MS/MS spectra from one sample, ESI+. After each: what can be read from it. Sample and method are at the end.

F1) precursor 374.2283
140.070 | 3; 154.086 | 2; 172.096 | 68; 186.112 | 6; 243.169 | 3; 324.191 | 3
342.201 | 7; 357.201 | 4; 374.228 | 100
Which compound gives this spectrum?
Ion C17H32N3O6+, likely [M+H]+ of C17H31N3O6; structure open. Likely class: Carboxylic acids and derivatives. Confidence 0.99. RT 2.4 min.
Possible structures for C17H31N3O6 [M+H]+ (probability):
- 0.21 COC(=O)CCC(=O)NCCCCNCCCNC(=O)CCC(=O)OC (in silico)
- 0.79 none of these
Peak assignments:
- 172.096 C8H14NO3+
- 186.112 C9H16NO3+
- 243.169 C12H23N2O3+
- 324.191 C16H26N3O4+ loss of CH6O2
- 342.201 C16H28N3O5+ loss of CH4O
- 357.201 C17H29N2O6+ loss of NH3
- 374.228 C17H32N3O6+ (precursor)

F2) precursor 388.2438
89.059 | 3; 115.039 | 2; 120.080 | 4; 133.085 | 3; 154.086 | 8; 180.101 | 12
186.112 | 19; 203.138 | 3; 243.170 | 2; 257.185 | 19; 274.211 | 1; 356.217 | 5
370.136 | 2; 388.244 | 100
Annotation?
Ion formula C18H34N3O6+; adduct and structure open. Confidence 0.99. RT 2.5 min.
Peak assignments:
- 89.059 C4H9O2+
- 115.039 C5H7O3+
- 120.080 C8H10N+
- 133.085 C6H13O3+
- 154.086 C8H12NO2+
- 180.101 C10H14NO2+
- 186.112 C9H16NO3+
- 203.138 C9H19N2O3+
- 257.185 C13H25N2O3+
- 274.211 C13H28N3O3+
- 356.217 C17H30N3O5+ loss of CH4O
- 388.244 C18H34N3O6+ (precursor)

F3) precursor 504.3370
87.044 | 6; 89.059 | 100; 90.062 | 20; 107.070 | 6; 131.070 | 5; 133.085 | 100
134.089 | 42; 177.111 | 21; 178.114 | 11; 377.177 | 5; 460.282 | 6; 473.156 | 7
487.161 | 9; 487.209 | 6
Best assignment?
Ion C22H50NO11+, likely [M+NH4]+ of C22H46O11; structure open. Likely class: Organooxygen compounds. Confidence 0.95. RT 3.7 min.
Possible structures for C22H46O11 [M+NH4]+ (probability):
- 0.51 CCOCCOCCOCCOCCOCCOCCOCCOCCOCCOCCO
- 0.09 OCCOCCOCCOCCOCCCCOCCOCCOCCOCCOCCO
- 0.40 none of these
Peak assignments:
- 87.044 C4H7O2+
- 89.059 C4H9O2+
- 107.070 C4H11O3+
- 131.070 C6H11O3+
- 133.085 C6H13O3+
- 177.111 C8H17O4+

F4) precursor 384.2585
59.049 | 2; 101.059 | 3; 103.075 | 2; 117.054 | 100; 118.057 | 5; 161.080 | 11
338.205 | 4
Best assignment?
Ion C17H38NO8+, likely [M+NH4]+ of C17H34O8; structure open. Likely class: Carboxylic acids and derivatives. Confidence 0.99. RT 4.2 min.
Peak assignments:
- 117.054 C5H9O3+
- 161.080 C7H13O4+

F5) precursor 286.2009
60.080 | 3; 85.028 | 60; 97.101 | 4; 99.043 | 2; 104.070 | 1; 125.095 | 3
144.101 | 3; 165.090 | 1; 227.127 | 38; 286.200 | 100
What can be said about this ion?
Level 3: CAR 8:1 | C15H27NO4 | [M+H]+. RT 5.0 min.
Peak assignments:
- 60.080 C3H10N+
- 85.028 C4H5O2+
- 97.101 C7H13+
- 125.095 C8H13O+
- 144.101 C7H14NO2+
- 227.127 C12H19O4+ loss of C3H9N
- 286.200 C15H28NO4+ (precursor)

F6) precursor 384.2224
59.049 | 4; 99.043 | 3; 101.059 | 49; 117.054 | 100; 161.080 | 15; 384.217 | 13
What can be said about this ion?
Ion C16H34NO9+, likely [M+NH4]+ of C16H30O9; structure open. Confidence 0.94. RT 5.2 min.
Possible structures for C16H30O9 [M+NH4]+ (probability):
- 0.10 CCOC(=O)CCOCCOCCOCCOCCOCC(=O)OC
- 0.05 COC(=O)COCCOCCOCCOCCOCCOCC(C)=O (in silico)
- 0.85 none of these
Peak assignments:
- 101.059 C5H9O2+
- 117.054 C5H9O3+
- 161.080 C7H13O4+
- 384.217 C16H34NO9+ (precursor)

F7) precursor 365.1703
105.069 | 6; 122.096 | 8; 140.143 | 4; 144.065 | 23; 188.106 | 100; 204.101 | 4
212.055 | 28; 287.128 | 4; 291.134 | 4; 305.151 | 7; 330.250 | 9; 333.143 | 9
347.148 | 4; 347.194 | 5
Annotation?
Ion C18H25N2O6+, likely [M+H]+ of C18H24N2O6; structure open. Likely class: Carboxylic acids and derivatives. Confidence 0.93. RT 5.4 min.
Peak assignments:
- 105.069 C8H9+
- 122.096 C8H12N+
- 140.143 C9H18N+
- 144.065 C6H10NO3+
- 188.106 C12H14NO+
- 204.101 C12H14NO2+
- 212.055 C9H10NO5+
- 333.143 C17H21N2O5+ loss of CH4O

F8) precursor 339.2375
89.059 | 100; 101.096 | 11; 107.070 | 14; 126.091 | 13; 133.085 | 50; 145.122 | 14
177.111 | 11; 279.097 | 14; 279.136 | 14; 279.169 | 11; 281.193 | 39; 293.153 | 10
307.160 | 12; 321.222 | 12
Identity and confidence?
Ion C16H35O7+, likely [M+H]+ of C16H34O7; structure open. Likely class: Organooxygen compounds. Confidence 0.91. RT 5.5 min.
Possible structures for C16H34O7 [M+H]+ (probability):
- 0.20 CCCCOCCOCCOCCOCCOCCOCCO
- 0.05 2-[2-[2-[2-(4,4-diethoxybutoxy)ethoxy]ethoxy]ethoxy]ethanol, CCOC(CCCOCCOCCOCCOCCO)OCC
- 0.75 none of these
Peak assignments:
- 89.059 C4H9O2+
- 101.096 C6H13O+
- 107.070 C4H11O3+
- 133.085 C6H13O3+
- 145.122 C8H17O2+
- 177.111 C8H17O4+

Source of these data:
Source given for the study: environmental samples
Instrument: LTQ Orbitrap Elite
Material: seawater or river water
Method: LC-MS/MS positive mode, LTQ Orbitrap Elite
Site: Border Field
Extract: PPL solid-phase extraction
Latitude and longitude as deposited: 32.54 N, 117.13 W
Setting: surf zone
Title: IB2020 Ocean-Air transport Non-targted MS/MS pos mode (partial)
Tags: Non-targted MS/MS, DOM, Aerosols, Anthropogenic pollution
